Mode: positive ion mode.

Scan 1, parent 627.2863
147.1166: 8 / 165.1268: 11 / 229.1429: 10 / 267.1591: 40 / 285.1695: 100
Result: Ion formula C27H47O16+; adduct and structure open. RT 5.0 min.
Peak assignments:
- 147.1166 = C11H15+
- 165.1268 = C11H17O+
- 229.1429 = C12H21O4+
- 267.1591 = C15H23O4+
- 285.1695 = C15H25O5+

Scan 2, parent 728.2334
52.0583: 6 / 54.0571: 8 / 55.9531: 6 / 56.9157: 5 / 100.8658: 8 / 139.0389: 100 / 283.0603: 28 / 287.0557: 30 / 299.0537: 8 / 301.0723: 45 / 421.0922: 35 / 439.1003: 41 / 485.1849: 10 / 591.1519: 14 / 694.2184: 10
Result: Unassigned. RT 3.8 min.

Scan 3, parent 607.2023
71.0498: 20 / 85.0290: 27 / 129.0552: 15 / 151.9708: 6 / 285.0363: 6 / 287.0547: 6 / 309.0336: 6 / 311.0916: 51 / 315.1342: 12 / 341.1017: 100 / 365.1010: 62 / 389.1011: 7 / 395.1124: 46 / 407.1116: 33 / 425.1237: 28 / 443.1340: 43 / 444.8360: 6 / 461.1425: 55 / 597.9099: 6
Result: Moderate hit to embinin, COc1ccc(-c2cc(=O)c3c(O)c(C4OC(CO)C(O)C(O)C4OC4OC(C)C(O)C(O)C4O)c(OC)cc3o2)cc1; C29H34O14 as [M+H]+. The formula is firmer than the structure. (Flavonoids). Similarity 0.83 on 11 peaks. RT 4.6 min.
Peak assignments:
- 71.0498 = C4H7O+
- 85.0290 = C4H5O2+
- 129.0552 = C6H9O3+
- 311.0916 = C18H15O5+
- 341.1017 = C19H17O6+
- 365.1010 = C21H17O6+
- 395.1124 = C22H19O7+
- 425.1237 = C23H21O8+ (loss of C6H14O6)
- 443.1340 = C23H23O9+ (loss of C6H12O5)

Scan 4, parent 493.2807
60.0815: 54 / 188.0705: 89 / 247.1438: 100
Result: Ion formula C28H37N4O4+; adduct and structure open. RT 3.7 min.
Peak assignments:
- 60.0815 = C3H10N+
- 188.0705 = C11H10NO2+
- 247.1438 = C14H19N2O2+

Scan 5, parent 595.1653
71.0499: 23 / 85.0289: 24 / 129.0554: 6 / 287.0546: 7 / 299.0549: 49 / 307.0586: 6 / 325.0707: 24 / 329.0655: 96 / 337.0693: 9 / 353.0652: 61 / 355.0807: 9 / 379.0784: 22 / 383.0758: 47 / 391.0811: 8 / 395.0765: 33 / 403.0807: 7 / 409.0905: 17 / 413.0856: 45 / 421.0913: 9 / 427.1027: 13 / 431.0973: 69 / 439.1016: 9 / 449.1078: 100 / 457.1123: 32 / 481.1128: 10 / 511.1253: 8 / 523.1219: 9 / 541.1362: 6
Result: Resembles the [M+H]+ spectrum of isovitexin 2''-O-rhamnoside (CC1OC(OC2C(c3c(O)cc4oc(-c5ccc(O)cc5)cc(=O)c4c3O)OC(CO)C(O)C2O)C(O)C(O)C1O, m/z 579.1708); the precursor differs by +O. Ion C27H31O15+, neutral C27H30O15. The link is tentative. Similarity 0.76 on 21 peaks. RT 3.7 min.
Peak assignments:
- 71.0499 = C4H7O+
- 85.0289 = C4H5O2+
- 129.0554 = C6H9O3+
- 287.0546 = C15H11O6+
- 299.0549 = C16H11O6+
- 325.0707 = C18H13O6+
- 329.0655 = C17H13O7+
- 337.0693 = C19H13O6+
- 353.0652 = C19H13O7+
- 383.0758 = C20H15O8+
- 413.0856 = C21H17O9+ (loss of C6H14O6)
- 431.0973 = C21H19O10+ (loss of C6H12O5)
- 449.1078 = C21H21O11+ (loss of C6H10O4)

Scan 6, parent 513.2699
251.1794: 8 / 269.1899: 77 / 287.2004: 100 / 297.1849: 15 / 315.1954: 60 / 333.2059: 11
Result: Ion formula C26H41O10+; adduct and structure open. Class: Prenol lipids. RT 4.7 min.
Peak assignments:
- 251.1794 = C19H23+
- 269.1899 = C19H25O+
- 287.2004 = C19H27O2+
- 315.1954 = C20H27O3+ (loss of C6H14O7)
- 333.2059 = C20H29O4+ (loss of C6H12O6)

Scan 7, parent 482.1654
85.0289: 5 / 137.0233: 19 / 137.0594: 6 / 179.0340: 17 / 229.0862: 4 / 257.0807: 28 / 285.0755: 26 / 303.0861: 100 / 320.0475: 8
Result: Ion C22H28NO11+, likely [M+NH4]+ of C22H24O11; structure open. Class: Flavonoids. RT 4.1 min.
Peak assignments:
- 85.0289 = C4H5O2+
- 137.0233 = C7H5O3+
- 137.0594 = C8H9O2+
- 179.0340 = C9H7O4+
- 229.0862 = C14H13O3+
- 257.0807 = C15H13O4+
- 285.0755 = C16H13O5+ (loss of C6H15NO6)
- 303.0861 = C16H15O6+ (loss of C6H13NO5)

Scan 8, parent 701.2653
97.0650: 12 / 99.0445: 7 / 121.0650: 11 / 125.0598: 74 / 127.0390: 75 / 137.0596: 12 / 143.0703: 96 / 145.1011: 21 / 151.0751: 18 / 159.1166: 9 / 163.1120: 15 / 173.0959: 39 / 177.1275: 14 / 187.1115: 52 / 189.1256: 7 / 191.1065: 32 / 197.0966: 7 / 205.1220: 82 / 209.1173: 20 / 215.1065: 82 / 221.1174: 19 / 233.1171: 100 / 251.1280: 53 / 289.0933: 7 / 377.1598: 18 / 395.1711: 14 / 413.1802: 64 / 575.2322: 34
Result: Tentative composition C32H45O17+. RT 4.9 min.
Peak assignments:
- 97.0650 = C6H9O+
- 99.0445 = C5H7O2+
- 121.0650 = C8H9O+
- 125.0598 = C7H9O2+
- 127.0390 = C6H7O3+
- 137.0596 = C8H9O2+
- 143.0703 = C7H11O3+
- 145.1011 = C11H13+
- 151.0751 = C9H11O2+
- 159.1166 = C12H15+
- 163.1120 = C11H15O+
- 173.0959 = C12H13O+
- 177.1275 = C12H17O+
- 187.1115 = C13H15O+
- 191.1065 = C12H15O2+
- 197.0966 = C14H13O+
- 205.1220 = C13H17O2+
- 209.1173 = C12H17O3+
- 215.1065 = C14H15O2+
- 221.1174 = C13H17O3+
- 233.1171 = C14H17O3+
- 251.1280 = C14H19O4+
- 289.0933 = C12H17O8+
- 377.1598 = C20H25O7+
- 395.1711 = C20H27O8+
- 413.1802 = C20H29O9+
- 575.2322 = C26H39O14+ (loss of C6H6O3)

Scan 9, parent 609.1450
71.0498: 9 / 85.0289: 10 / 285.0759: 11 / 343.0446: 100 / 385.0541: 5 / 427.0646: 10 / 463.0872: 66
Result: Ion C27H29O16+, likely [M+H]+ of C27H28O16; structure open. RT 4.0 min.
Peak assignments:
- 71.0498 = C4H7O+
- 85.0289 = C4H5O2+
- 285.0759 = C16H13O5+
- 343.0446 = C17H11O8+
- 385.0541 = C19H13O9+
- 427.0646 = C21H15O10+ (loss of C6H14O6)
- 463.0872 = C21H19O12+ (loss of C6H10O4)

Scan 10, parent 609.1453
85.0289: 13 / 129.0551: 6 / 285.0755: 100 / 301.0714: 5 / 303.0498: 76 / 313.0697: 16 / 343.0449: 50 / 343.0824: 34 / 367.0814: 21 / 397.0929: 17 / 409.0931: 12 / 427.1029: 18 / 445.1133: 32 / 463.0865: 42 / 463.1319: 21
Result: Ion formula C27H29O16+; adduct and structure open. RT 4.3 min.
Peak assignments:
- 85.0289 = C4H5O2+
- 129.0551 = C6H9O3+
- 285.0755 = C16H13O5+
- 301.0714 = C16H13O6+
- 303.0498 = C15H11O7+
- 313.0697 = C17H13O6+
- 343.0449 = C17H11O8+
- 343.0824 = C18H15O7+
- 367.0814 = C20H15O7+
- 397.0929 = C21H17O8+
- 409.0931 = C22H17O8+
- 427.1029 = C22H19O9+ (loss of C5H10O7)
- 445.1133 = C22H21O10+ (loss of C5H8O6)
- 463.0865 = C21H19O12+ (loss of C6H10O4)

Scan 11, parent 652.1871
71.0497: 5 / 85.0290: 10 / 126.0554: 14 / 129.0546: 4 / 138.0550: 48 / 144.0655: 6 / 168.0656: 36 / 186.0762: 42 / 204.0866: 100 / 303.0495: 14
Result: Ion C29H34NO16+, likely [M+H]+ of C29H33NO16; structure open. Class: Flavonoids. RT 4.5 min.
Peak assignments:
- 71.0497 = C4H7O+
- 85.0290 = C4H5O2+
- 126.0554 = C6H8NO2+
- 129.0546 = C6H9O3+
- 138.0550 = C7H8NO2+
- 144.0655 = C6H10NO3+
- 168.0656 = C8H10NO3+
- 186.0762 = C8H12NO4+
- 204.0866 = C8H14NO5+
- 303.0495 = C15H11O7+

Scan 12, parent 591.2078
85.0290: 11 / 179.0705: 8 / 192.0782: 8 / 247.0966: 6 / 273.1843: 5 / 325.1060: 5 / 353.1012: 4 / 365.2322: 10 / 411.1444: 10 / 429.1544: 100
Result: Ion formula C29H35O13+; adduct and structure open. RT 5.1 min.
Peak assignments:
- 85.0290 = C4H5O2+
- 179.0705 = C10H11O3+
- 247.0966 = C14H15O4+
- 273.1843 = C18H25O2+
- 325.1060 = C19H17O5+
- 353.1012 = C20H17O6+
- 411.1444 = C23H23O7+ (loss of C6H12O6)
- 429.1544 = C23H25O8+ (loss of C6H10O5)

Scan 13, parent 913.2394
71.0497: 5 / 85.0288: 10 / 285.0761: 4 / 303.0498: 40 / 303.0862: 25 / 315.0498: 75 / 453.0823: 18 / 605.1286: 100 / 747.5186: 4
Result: Unassigned. RT 4.5 min.

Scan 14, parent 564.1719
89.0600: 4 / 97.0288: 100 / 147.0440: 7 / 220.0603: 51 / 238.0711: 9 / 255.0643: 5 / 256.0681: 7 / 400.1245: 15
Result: Ion formula C26H30NO13+; adduct and structure open. RT 4.2 min.
Peak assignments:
- 89.0600 = C4H9O2+
- 97.0288 = C5H5O2+
- 147.0440 = C9H7O2+
- 220.0603 = C11H10NO4+
- 238.0711 = C11H12NO5+
- 255.0643 = C15H11O4+
- 400.1245 = C17H22NO10+ (loss of C9H8O3)
Possible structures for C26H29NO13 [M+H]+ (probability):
- O=C(O)C=Cc1ccc(OC2OC(CO)C(O)C(O)C2OC2OCC(O)(COC(=O)c3cccnc3)C2O)cc1 (in silico), p=0.11
- none of these, p=0.89

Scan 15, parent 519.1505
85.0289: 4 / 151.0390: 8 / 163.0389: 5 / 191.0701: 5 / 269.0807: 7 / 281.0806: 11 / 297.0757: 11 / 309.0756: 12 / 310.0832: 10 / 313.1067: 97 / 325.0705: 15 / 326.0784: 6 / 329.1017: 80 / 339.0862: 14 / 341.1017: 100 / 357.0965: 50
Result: Ion formula C25H27O12+; adduct and structure open. RT 5.0 min.
Peak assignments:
- 85.0289 = C4H5O2+
- 151.0390 = C8H7O3+
- 163.0389 = C9H7O3+
- 191.0701 = C11H11O3+
- 269.0807 = C16H13O4+
- 281.0806 = C17H13O4+
- 297.0757 = C17H13O5+
- 309.0756 = C18H13O5+
- 313.1067 = C18H17O5+
- 325.0705 = C18H13O6+ (loss of C7H14O6)
- 329.1017 = C18H17O6+ (loss of C7H10O6)
- 339.0862 = C19H15O6+ (loss of C6H12O6)
- 341.1017 = C19H17O6+ (loss of C6H10O6)
- 357.0965 = C19H17O7+ (loss of C6H10O5)

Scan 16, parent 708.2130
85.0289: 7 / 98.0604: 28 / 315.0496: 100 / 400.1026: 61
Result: Ion C32H38NO17+, likely [M+H]+ of C32H37NO17; structure open. RT 4.5 min.
Peak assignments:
- 85.0289 = C4H5O2+
- 98.0604 = C5H8NO+
- 315.0496 = C16H11O7+
- 400.1026 = C20H18NO8+

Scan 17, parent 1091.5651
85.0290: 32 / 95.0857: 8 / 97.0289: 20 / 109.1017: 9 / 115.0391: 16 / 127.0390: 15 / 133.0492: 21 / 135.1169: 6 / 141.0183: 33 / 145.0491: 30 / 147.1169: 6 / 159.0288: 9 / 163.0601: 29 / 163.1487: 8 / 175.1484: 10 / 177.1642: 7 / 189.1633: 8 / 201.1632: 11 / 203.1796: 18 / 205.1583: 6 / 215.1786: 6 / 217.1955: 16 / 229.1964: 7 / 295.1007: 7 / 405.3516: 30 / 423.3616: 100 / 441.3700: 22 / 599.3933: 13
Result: [M+H]+ of C53H86O23: CC1(C)CC2C3=CCC4C5(C)CCC(OC6OC(C(=O)O)C(O)C(O)C6OC6OC(CO)C(O)C(O)C6OC6OC(CO)C(O)C(O)C6O)C(C)(CO)C5CCC4(C)C3(C)CCC2(C)CC1OC1OCC(O)C(O)C1O, or an isomer much like it. RT 5.1 min.
Peak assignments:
- 85.0290 = C4H5O2+
- 95.0857 = C7H11+
- 97.0289 = C5H5O2+
- 109.1017 = C8H13+
- 115.0391 = C5H7O3+
- 127.0390 = C6H7O3+
- 133.0492 = C5H9O4+
- 135.1169 = C10H15+
- 141.0183 = C6H5O4+
- 145.0491 = C6H9O4+
- 147.1169 = C11H15+
- 159.0288 = C6H7O5+
- 163.0601 = C6H11O5+
- 163.1487 = C12H19+
- 175.1484 = C13H19+
- 177.1642 = C13H21+
- 189.1633 = C14H21+
- 201.1632 = C15H21+
- 203.1796 = C15H23+
- 205.1583 = C14H21O+
- 215.1786 = C16H23+
- 217.1955 = C16H25+
- 229.1964 = C17H25+
- 405.3516 = C30H45+
- 423.3616 = C30H47O+

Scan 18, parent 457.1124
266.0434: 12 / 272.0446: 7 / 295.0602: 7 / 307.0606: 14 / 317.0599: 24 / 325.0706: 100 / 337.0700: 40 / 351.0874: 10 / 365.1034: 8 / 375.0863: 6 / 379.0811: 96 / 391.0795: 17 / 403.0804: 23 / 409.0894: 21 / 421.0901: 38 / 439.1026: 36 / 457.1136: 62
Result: Ion formula C23H21O10+; adduct and structure open. Possibly formed in the source. RT 3.8 min.
Peak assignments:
- 266.0434 = C12H10O7+•
- 295.0602 = C17H11O5+ (loss of C6H10O5)
- 307.0606 = C18H11O5+ (loss of C5H10O5)
- 325.0706 = C18H13O6+ (loss of C5H8O4)
- 337.0700 = C19H13O6+ (loss of C4H8O4)
- 351.0874 = C20H15O6+ (loss of C3H6O4)
- 365.1034 = C21H17O6+ (loss of C2H4O4)
- 375.0863 = C22H15O6+ (loss of CH6O4)
- 379.0811 = C21H15O7+ (loss of C2H6O3)
- 391.0795 = C22H15O7+ (loss of CH6O3)
- 403.0804 = C23H15O7+ (loss of 3 H2O)
- 421.0901 = C23H17O8+ (loss of 2 H2O)
- 439.1026 = C23H19O9+ (loss of H2O)
- 457.1136 = C23H21O10+ precursor

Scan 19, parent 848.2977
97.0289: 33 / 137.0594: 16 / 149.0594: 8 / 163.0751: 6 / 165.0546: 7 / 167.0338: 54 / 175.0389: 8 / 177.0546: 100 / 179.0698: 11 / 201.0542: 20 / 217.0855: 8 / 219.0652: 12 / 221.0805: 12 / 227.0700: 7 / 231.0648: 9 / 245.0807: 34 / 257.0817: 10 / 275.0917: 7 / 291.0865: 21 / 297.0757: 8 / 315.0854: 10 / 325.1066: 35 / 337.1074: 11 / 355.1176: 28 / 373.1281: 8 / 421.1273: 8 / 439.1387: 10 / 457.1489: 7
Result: Not annotated. RT 4.8 min.

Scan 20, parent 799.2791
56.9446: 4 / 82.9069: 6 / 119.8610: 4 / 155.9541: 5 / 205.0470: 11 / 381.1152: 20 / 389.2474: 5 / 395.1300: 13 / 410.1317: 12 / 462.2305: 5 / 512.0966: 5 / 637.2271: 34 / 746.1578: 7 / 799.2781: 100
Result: Ion C38H48NaO17+, likely [M+Na]+ of C38H48O17; structure open. RT 5.0 min.
Peak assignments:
- 205.0470 = C9H10NaO4+
- 381.1152 = C16H22NaO9+
- 410.1317 = C30H18O2+•
- 637.2271 = C32H38NaO12+ (loss of C6H10O5)
- 799.2781 = C38H48NaO17+ precursor
Possible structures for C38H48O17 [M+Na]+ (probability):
- COc1cc(C2Oc3c(OC)cc(C=CCO)cc3C2CO)cc(OC)c1OC(CO)C(O)c1cc(OC)c(OC2OC(CO)C(O)C(O)C2O)c(OC)c1 (in silico), p=0.06
- COc1cc(C2OCC3C(c4cc(OC)c(OC(CO)C(O)c5cc(OC)c(OC6OC(CO)C(O)C(O)C6O)c(OC)c5)c(OC)c4)OCC23)ccc1O (in silico), p=0.05
- none of these, p=0.89

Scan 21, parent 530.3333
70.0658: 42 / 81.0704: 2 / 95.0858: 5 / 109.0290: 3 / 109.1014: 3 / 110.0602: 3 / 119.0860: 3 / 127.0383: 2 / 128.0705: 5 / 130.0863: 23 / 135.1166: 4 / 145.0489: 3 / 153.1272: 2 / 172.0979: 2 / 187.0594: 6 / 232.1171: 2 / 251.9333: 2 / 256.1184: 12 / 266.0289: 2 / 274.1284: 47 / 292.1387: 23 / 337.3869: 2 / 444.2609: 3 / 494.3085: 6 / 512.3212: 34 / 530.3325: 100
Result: Tentative composition C27H48NO9+. RT 4.9 min.
Peak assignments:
- 70.0658 = C4H8N+
- 81.0704 = C6H9+
- 95.0858 = C7H11+
- 109.0290 = C6H5O2+
- 109.1014 = C8H13+
- 110.0602 = C6H8NO+
- 119.0860 = C9H11+
- 127.0383 = C6H7O3+
- 128.0705 = C6H10NO2+
- 130.0863 = C6H12NO2+
- 135.1166 = C10H15+
- 145.0489 = C6H9O4+
- 153.1272 = C10H17O+
- 172.0979 = C8H14NO3+
- 187.0594 = C8H11O5+
- 232.1171 = C10H18NO5+
- 256.1184 = C12H18NO5+
- 274.1284 = C12H20NO6+
- 292.1387 = C12H22NO7+
- 444.2609 = C22H38NO8+ (loss of C5H10O)
- 512.3212 = C27H46NO8+ (loss of H2O)
- 530.3325 = C27H48NO9+ precursor

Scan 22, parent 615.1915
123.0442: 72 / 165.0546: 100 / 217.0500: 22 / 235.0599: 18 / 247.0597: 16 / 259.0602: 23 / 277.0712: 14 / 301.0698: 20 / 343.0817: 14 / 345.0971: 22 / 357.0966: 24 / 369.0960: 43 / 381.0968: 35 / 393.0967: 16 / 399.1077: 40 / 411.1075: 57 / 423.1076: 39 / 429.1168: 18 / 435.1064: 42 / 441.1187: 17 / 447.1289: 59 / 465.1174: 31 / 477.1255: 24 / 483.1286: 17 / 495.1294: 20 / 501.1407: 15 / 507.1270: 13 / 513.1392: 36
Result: Ion C27H35O16+, likely [M+H]+ of C27H34O16; structure open. RT 4.1 min.
Peak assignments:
- 123.0442 = C7H7O2+
- 165.0546 = C9H9O3+
- 217.0500 = C12H9O4+
- 235.0599 = C12H11O5+
- 247.0597 = C13H11O5+
- 259.0602 = C14H11O5+
- 277.0712 = C14H13O6+
- 301.0698 = C16H13O6+
- 343.0817 = C18H15O7+
- 345.0971 = C18H17O7+
- 357.0966 = C19H17O7+
- 435.1064 = C24H19O8+ (loss of C3H16O8)
- 447.1289 = C22H23O10+ (loss of C5H12O6)
- 465.1174 = C25H21O9+ (loss of C2H14O7)
- 477.1255 = C19H25O14+ (loss of C8H10O2)
- 483.1286 = C25H23O10+ (loss of C2H12O6)
- 495.1294 = C26H23O10+ (loss of CH12O6)
- 501.1407 = C25H25O11+ (loss of C2H10O5)
- 513.1392 = C26H25O11+ (loss of CH10O5)
Possible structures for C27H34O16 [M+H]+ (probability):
- O=C(CCc1ccc(O)c(O)c1)c1c(O)c(C2OC(CO)C(O)C(O)C2O)c(O)c(C2OC(CO)C(O)C(O)C2O)c1O (in silico), p=0.13
- OCC1OC(c2c(O)c3c(c(C4OC(CO)C(O)C(O)C4O)c2O)OC(c2ccc(O)c(O)c2)C(O)C3)C(O)C(O)C1O, p=0.10
- none of these, p=0.77

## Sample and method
Source: Parryella filifolia
Acquired on: Orbitrap Fusion
Setting: botanical garden, adult live plants
Data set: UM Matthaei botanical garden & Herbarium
Keywords: Plant peptides
